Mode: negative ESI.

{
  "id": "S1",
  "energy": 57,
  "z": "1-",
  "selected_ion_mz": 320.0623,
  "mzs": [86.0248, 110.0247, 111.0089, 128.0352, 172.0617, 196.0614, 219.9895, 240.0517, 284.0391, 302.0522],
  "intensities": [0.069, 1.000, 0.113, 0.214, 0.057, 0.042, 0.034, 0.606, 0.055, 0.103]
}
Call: Ion C11H14NO10-, likely [M-H]- of C11H15NO10; structure open. tR 9.4 min.
Peaks:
- 86.0248 C3H4NO2-
- 110.0247 C5H4NO2-
- 111.0089 C5H3O3-
- 128.0352 C5H6NO3- loss of C6H8O7
- 172.0617 C7H10NO4- loss of C4H4O6
- 196.0614 C9H10NO4- loss of C2H4O6
- 240.0517 C10H10NO6- loss of CH4O4
- 302.0522 C11H12NO9- loss of H2O
Structure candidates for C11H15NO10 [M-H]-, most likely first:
- O=C(O)CCC(NC(=O)CC(O)(CC(=O)O)C(=O)O)C(=O)O 47%
- O=C(O)CCC(NC(=O)C(O)(CC(=O)O)CC(=O)O)C(=O)O 30%
- something else 23%

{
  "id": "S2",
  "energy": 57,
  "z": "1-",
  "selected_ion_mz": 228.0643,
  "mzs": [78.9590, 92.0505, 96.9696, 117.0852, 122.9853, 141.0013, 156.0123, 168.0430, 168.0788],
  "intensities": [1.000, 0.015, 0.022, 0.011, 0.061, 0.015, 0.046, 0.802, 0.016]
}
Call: Ion formula C6H15NO6P-; adduct and structure open. tR 9.4 min.
Peaks:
- 78.9590 O3P- loss of C6H15NO3
- 122.9853 C2H4O4P- loss of C4H11NO2
- 168.0430 C4H11NO4P- loss of C2H4O2

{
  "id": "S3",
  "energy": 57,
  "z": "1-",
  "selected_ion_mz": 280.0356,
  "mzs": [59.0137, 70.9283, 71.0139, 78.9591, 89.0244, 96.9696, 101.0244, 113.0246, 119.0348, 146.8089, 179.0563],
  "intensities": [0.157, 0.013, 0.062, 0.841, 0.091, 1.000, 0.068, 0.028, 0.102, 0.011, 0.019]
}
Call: Formula only (level 4): ion C5H16NO8P2-; adduct uncertain. tR 9.5 min.
Peaks:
- 59.0137 C2H3O2-
- 71.0139 C3H3O2-
- 78.9591 O3P-
- 89.0244 C3H5O3- loss of C2H11NO5P2
- 96.9696 H2O4P- loss of C5H14NO4P
- 101.0244 C4H5O3- loss of CH11NO5P2
- 119.0348 C4H7O4- loss of CH9NO4P2

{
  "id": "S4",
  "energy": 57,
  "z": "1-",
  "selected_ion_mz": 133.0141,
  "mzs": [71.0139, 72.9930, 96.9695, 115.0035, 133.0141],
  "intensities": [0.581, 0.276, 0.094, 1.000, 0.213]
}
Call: Ion formula C4H5O5-; adduct and structure open. tR 9.5 min.
Peaks:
- 71.0139 C3H3O2- loss of CH2O3
- 72.9930 C2HO3- loss of C2H4O2
- 115.0035 C4H3O4- loss of H2O
- 133.0141 C4H5O5- (precursor)

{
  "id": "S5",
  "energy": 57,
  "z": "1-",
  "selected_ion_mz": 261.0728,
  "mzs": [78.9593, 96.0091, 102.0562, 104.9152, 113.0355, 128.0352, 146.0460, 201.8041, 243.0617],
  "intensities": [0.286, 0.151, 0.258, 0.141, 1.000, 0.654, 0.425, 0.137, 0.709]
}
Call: [M-H]-, C9H14N2O7, NC(CC(=O)O)C(=O)NC(CCC(=O)O)C(=O)O, Asp-Glu [level 2]. tR 9.5 min.
Peaks:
- 96.0091 C4H2NO2- loss of C5H11NO5
- 102.0562 C4H8NO2- loss of C5H5NO5
- 113.0355 C4H5N2O2- loss of C5H8O5
- 128.0352 C5H6NO3- loss of C4H7NO4
- 146.0460 C5H8NO4- (piece *NC(CCC(=O)O)C(=O)O)
- 243.0617 C9H11N2O6- loss of H2O

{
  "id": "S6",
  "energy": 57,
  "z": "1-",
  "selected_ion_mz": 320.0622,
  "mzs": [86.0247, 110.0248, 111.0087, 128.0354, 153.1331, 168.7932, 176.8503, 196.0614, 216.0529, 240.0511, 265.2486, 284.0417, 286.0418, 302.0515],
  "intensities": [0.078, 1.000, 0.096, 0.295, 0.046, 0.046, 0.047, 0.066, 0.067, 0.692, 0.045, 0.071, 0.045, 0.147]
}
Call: Ion C11H14NO10-, likely [M-H]- of C11H15NO10; structure open. Likely class: Carboxylic acids and derivatives. tR 9.5 min.
Peaks:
- 86.0247 C3H4NO2-
- 110.0248 C5H4NO2-
- 111.0087 C5H3O3-
- 128.0354 C5H6NO3- loss of C6H8O7
- 196.0614 C9H10NO4- loss of C2H4O6
- 240.0511 C10H10NO6- loss of CH4O4
- 284.0417 C11H10NO8- loss of 2 H2O
- 302.0515 C11H12NO9- loss of H2O
Structure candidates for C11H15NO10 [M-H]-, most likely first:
- O=C(O)CCC(NC(=O)CC(O)(CC(=O)O)C(=O)O)C(=O)O 47%
- O=C(O)CCC(NC(=O)C(O)(CC(=O)O)CC(=O)O)C(=O)O 30%
- something else 23%

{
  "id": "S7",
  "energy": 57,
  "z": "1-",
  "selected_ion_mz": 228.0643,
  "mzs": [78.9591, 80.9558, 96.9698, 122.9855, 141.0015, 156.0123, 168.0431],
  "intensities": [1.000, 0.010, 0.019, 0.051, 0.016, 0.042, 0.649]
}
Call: Ion formula C6H15NO6P-; adduct and structure open. tR 9.5 min.
Peaks:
- 78.9591 O3P- loss of C6H15NO3
- 122.9855 C2H4O4P- loss of C4H11NO2
- 168.0431 C4H11NO4P- loss of C2H4O2

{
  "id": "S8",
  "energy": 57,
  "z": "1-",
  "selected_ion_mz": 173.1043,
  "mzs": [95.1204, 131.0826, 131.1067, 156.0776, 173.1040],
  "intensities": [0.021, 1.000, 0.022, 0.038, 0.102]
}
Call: [M-H]- of C6H14N4O2: Arginine, NC(N)=NCCCC(N)C(=O)O. tR 9.5 min.
Peaks:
- 131.0826 C5H11N2O2- loss of CH2N2
- 173.1040 C6H13N4O2- (precursor)
Structure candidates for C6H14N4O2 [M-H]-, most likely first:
- Arginine, NC(N)=NCCCC(N)C(=O)O 92%
- something else 8%

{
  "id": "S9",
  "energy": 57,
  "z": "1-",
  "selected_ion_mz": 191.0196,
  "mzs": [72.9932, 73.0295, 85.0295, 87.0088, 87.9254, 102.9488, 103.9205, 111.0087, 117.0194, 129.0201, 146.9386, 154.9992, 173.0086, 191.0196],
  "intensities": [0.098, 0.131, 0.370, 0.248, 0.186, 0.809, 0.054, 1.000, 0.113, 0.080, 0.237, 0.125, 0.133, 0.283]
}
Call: Ion C6H7O7-, likely [M-H]- of C6H8O7; structure open. Likely class: Carboxylic acids and derivatives. tR 9.5 min.
Peaks:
- 72.9932 C2HO3- loss of C4H6O4
- 73.0295 C3H5O2- loss of C3H2O5
- 85.0295 C4H5O2- loss of C2H2O5
- 87.0088 C3H3O3- loss of C3H4O4
- 111.0087 C5H3O3- loss of CH4O4
- 117.0194 C4H5O4- loss of C2H2O3
- 129.0201 C5H5O4- loss of CH2O3
- 173.0086 C6H5O6- loss of H2O
- 191.0196 C6H7O7- (precursor)
Structure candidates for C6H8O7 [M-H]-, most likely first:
- Citric acid, O=C(O)CC(O)(CC(=O)O)C(=O)O 28%
- Isocitric acid, O=C(O)CC(C(=O)O)C(O)C(=O)O 14%
- 2-(dioxiran-3-ylmethyl)-2-hydroxybutanedioic acid, O=C(O)CC(O)(CC1OO1)C(=O)O 3%
- something else 55%

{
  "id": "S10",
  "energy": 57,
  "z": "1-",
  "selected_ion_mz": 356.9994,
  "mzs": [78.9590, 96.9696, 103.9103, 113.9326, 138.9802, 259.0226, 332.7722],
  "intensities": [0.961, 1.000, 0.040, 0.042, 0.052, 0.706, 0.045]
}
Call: Ion formula C6H15O13P2-; adduct and structure open. tR 9.6 min.
Peaks:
- 78.9590 O3P-
- 96.9696 H2O4P-
- 138.9802 C2H4O5P-
- 259.0226 C6H12O9P- loss of H3PO4

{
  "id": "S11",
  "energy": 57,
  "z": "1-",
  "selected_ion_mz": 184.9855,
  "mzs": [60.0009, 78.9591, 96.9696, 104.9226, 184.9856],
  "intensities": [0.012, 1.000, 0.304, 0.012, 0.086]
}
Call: Ion C3H6O7P-, likely [M-H]- of C3H7O7P; structure open. tR 9.6 min.
Peaks:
- 78.9591 O3P- loss of C3H6O4
- 96.9696 H2O4P- loss of C3H4O3
- 184.9856 C3H6O7P- (precursor)
Structure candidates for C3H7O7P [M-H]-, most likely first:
- 3-phosphoglyceric acid, O=C(O)C(O)COP(=O)(O)O 30%
- 2-phosphoglyceric acid, O=C(O)C(CO)OP(=O)(O)O 25%
- phosphono 2,3-dihydroxypropanoate, O=C(OP(=O)(O)O)C(O)CO 7%
- something else 38%

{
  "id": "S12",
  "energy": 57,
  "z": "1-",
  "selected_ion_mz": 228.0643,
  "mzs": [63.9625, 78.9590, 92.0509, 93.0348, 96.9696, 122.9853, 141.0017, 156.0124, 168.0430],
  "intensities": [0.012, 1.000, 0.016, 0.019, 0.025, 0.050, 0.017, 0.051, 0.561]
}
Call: Ion formula C6H15NO6P-; adduct and structure open. tR 9.6 min.
Peaks:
- 78.9590 O3P- loss of C6H15NO3
- 122.9853 C2H4O4P- loss of C4H11NO2
- 168.0430 C4H11NO4P- loss of C2H4O2

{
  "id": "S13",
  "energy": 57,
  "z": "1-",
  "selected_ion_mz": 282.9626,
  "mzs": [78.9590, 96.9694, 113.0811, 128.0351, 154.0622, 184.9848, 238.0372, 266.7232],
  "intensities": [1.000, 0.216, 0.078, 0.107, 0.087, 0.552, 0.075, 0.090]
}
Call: Ion formula C3H9O11P2-; adduct and structure open. This ion alone may not settle the call. tR 9.6 min.
Peaks:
- 78.9590 O3P-
- 96.9694 H2O4P- loss of C3H7O7P
- 184.9848 C3H6O7P- loss of H3PO4

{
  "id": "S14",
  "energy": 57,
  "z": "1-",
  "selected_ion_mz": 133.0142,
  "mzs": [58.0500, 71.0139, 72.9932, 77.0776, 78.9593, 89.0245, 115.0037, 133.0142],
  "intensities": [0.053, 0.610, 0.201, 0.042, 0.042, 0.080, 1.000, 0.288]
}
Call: Ion formula C4H5O5-; adduct and structure open. tR 9.6 min.
Peaks:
- 71.0139 C3H3O2- loss of CH2O3
- 72.9932 C2HO3- loss of C2H4O2
- 89.0245 C3H5O3- loss of CO2
- 115.0037 C4H3O4- loss of H2O
- 133.0142 C4H5O5- (precursor)

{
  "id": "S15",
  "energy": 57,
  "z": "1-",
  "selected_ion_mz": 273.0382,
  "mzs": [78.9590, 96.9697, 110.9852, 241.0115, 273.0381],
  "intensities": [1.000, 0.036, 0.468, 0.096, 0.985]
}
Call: Ion C7H14O9P-, likely [M-H]- of C7H15O9P; structure open. tR 9.6 min.
Peaks:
- 78.9590 O3P- loss of C7H14O6
- 110.9852 CH4O4P- loss of C6H10O5
- 241.0115 C6H10O8P- loss of CH4O
- 273.0381 C7H14O9P- (precursor)
Structure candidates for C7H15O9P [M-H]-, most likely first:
- COP(=O)(O)OC1C(O)C(O)C(O)C(O)C1O 48%
- COP(=O)(O)OC1OC(CO)C(O)C(O)C1O 9%
- COC1C(O)C(O)C(O)C(O)C1OP(=O)(O)O 4%
- something else 39%

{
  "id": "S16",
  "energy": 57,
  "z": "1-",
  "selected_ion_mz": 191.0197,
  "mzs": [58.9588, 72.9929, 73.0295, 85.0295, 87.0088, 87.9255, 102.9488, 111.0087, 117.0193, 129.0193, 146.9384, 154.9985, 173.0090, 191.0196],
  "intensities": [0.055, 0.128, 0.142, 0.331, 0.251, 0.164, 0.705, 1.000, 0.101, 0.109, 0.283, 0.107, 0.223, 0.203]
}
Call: Ion C6H7O7-, likely [M-H]- of C6H8O7; structure open. tR 9.6 min.
Peaks:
- 72.9929 C2HO3- loss of C4H6O4
- 73.0295 C3H5O2- loss of C3H2O5
- 85.0295 C4H5O2- loss of C2H2O5
- 87.0088 C3H3O3- loss of C3H4O4
- 111.0087 C5H3O3- loss of CH4O4
- 117.0193 C4H5O4- loss of C2H2O3
- 129.0193 C5H5O4- loss of CH2O3
- 173.0090 C6H5O6- loss of H2O
- 191.0196 C6H7O7- (precursor)
Structure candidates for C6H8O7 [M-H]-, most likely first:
- Citric acid, O=C(O)CC(O)(CC(=O)O)C(=O)O 28%
- Isocitric acid, O=C(O)CC(C(=O)O)C(O)C(=O)O 14%
- 2-(dioxiran-3-ylmethyl)-2-hydroxybutanedioic acid, O=C(O)CC(O)(CC1OO1)C(=O)O 3%
- something else 55%

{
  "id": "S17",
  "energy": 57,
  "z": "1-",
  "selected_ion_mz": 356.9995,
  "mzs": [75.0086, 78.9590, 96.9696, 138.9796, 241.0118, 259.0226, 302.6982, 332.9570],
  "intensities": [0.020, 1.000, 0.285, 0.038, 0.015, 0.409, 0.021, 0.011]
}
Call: Ion formula C6H15O13P2-; adduct and structure open. tR 9.6 min.
Peaks:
- 78.9590 O3P-
- 96.9696 H2O4P-
- 259.0226 C6H12O9P- loss of H3PO4

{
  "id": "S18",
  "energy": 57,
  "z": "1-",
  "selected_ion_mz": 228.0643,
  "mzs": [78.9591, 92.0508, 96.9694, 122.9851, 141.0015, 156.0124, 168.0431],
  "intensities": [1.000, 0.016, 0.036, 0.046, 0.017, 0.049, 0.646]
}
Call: Ion formula C6H15NO6P-; adduct and structure open. tR 9.7 min.
Peaks:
- 78.9591 O3P- loss of C6H15NO3
- 122.9851 C2H4O4P- loss of C4H11NO2
- 168.0431 C4H11NO4P- loss of C2H4O2

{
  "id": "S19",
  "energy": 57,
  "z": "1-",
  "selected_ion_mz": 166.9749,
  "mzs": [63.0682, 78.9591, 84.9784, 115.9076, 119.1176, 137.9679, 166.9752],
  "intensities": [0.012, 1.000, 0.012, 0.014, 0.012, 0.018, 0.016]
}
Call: Ion C3H4O6P-, likely [M-H]- of C3H5O6P; structure open. tR 9.7 min.
Peaks:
- 78.9591 O3P- loss of C3H4O3
- 166.9752 C3H4O6P- (precursor)
Structure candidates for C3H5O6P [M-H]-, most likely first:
- Phosphoenolpyruvate, C=C(OP(=O)(O)O)C(=O)O 11%
- phosphono 2-oxopropanoate, CC(=O)C(=O)OP(=O)(O)O 3%
- something else 86%

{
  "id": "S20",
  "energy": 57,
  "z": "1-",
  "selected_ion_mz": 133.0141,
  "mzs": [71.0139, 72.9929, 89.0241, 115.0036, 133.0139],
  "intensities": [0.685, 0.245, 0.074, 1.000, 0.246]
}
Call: Ion formula C4H5O5-; adduct and structure open. Likely class: Hydroxy acids and derivatives. tR 9.7 min.
Peaks:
- 71.0139 C3H3O2- loss of CH2O3
- 72.9929 C2HO3- loss of C2H4O2
- 89.0241 C3H5O3- loss of CO2
- 115.0036 C4H3O4- loss of H2O
- 133.0139 C4H5O5- (precursor)

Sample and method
Species: Homo sapiens
MS platform: Thermo Q Exactive HF hybrid Orbitrap
Sample: treatment: mock infection (DMEM only); material: A549 cells; strain: A549; time: 4 days; genotype: Human
Study: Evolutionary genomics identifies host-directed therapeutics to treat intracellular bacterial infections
